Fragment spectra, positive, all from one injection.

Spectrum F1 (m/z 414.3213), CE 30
Major (above 50% of base peak): 414.3210 [precursor] | Moderate (15-50%): 85.0284 [C4H5O2+] | Minor (below 15%): 71.0855 [C5H11+] / 81.0699 [C6H9+] / 83.0857 / 85.1013 [C6H13+] / 95.0855 [C7H11+] / 97.1010 [C7H13+] / 109.1012 [C8H13+] / 111.1166 / 123.1168 [C9H15+] / 137.1325 / 144.1019 [C7H14NO2+] / 145.0496 [C6H9O4+] / 162.1125 [C7H16NO3+] / 211.2056 [C14H27O+] / 253.2165 [C16H29O2+ (loss of C7H15NO3)] / 271.2273 / 355.2482 [C20H35O5+ (loss of C3H9N)]
Call: Fragments are those of a acylcarnitine. Mass fits CAR 16:1;O, C23H43NO5, as [M+H]+. RT 60 s.

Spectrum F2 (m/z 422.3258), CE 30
Major (above 50% of base peak): 85.0284 [C4H5O2+] / 422.3251 [precursor] | Moderate (15-50%): 297.2899 | Minor (below 15%): 79.0544 / 81.0699 [C6H9+] / 83.0856 / 93.0699 / 95.0855 [C7H11+] / 97.1010 / 100.1121 [C6H14N+] / 107.0854 / 109.1012 [C8H13+] / 119.0856 / 121.1012 [C9H13+] / 123.1164 / 131.0854 / 135.1168 [C10H15+] / 137.1324 / 144.1018 [C7H14NO2+] / 149.1324 / 157.0495 / 159.1164 / 163.1118 / 197.2021 / 198.1850 / 243.2109 / 323.2690 / 363.2508
Call: CAR 18:3, C25H43NO4, [M+H]+; acylcarnitine by its class-specific fragments. RT 59 s.

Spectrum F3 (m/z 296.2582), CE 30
Major (above 50% of base peak): 127.1117 [C8H15O+ (loss of C10H19NO)] / 279.2318 [C18H31O2+ (loss of NH3)] | Moderate (15-50%): 81.0699 [C6H9+] / 95.0855 [C7H11+] / 109.1012 [C8H13+ (loss of C10H21NO2)] / 135.1168 [C10H15+ (loss of C8H19NO2)] / 153.1273 [C10H17O+ (loss of C8H17NO)] / 169.1223 [C10H17O2+ (loss of C8H17N)] / 261.2216 [C18H29O+ (loss of H2O + NH3)] / 296.2581 [precursor] | Minor (below 15%): 71.0855 [C5H11+] / 79.0541 [C6H7+] / 83.0852 [C6H11+] / 93.0700 [C7H9+] / 99.0803 [C6H11O+ (loss of C12H23NO)] / 107.0855 [C8H11+ (loss of C10H23NO2)] / 119.0857 [C9H11+ (loss of C9H23NO2)] / 121.1013 [C9H13+ (loss of C9H21NO2)] / 123.1169 [C9H15+ (loss of C9H19NO2)] / 128.1432 [C8H18N+ (loss of C10H16O2)] / 137.0960 [C9H13O+ (loss of C9H21NO)] / 139.1115 [C9H15O+ (loss of C9H19NO)] / 141.1274 [C9H17O+ (loss of C9H17NO)] / 142.1587 [C9H20N+ (loss of C9H14O2)] / 170.1532 [C10H20NO+ (loss of C8H14O)] / 213.8684 / 233.2254 [C17H29+ (loss of CH5NO2)] / 243.2094
Call: The ion is C18H34NO2+. Estimated probability 0.98. RT 59 s.

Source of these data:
Organism or sample type: Homo sapiens
Mass spectrometer: Thermo Q Exactive HF hybrid Orbitrap
Method: reversed phase C18, positive mode
Treatment: fatty acid supplementation
Mass range: lowmz
Time: 6 days
Material: iPSC-derived cardiomyocytes
Genotype: HADHA knockout
Title: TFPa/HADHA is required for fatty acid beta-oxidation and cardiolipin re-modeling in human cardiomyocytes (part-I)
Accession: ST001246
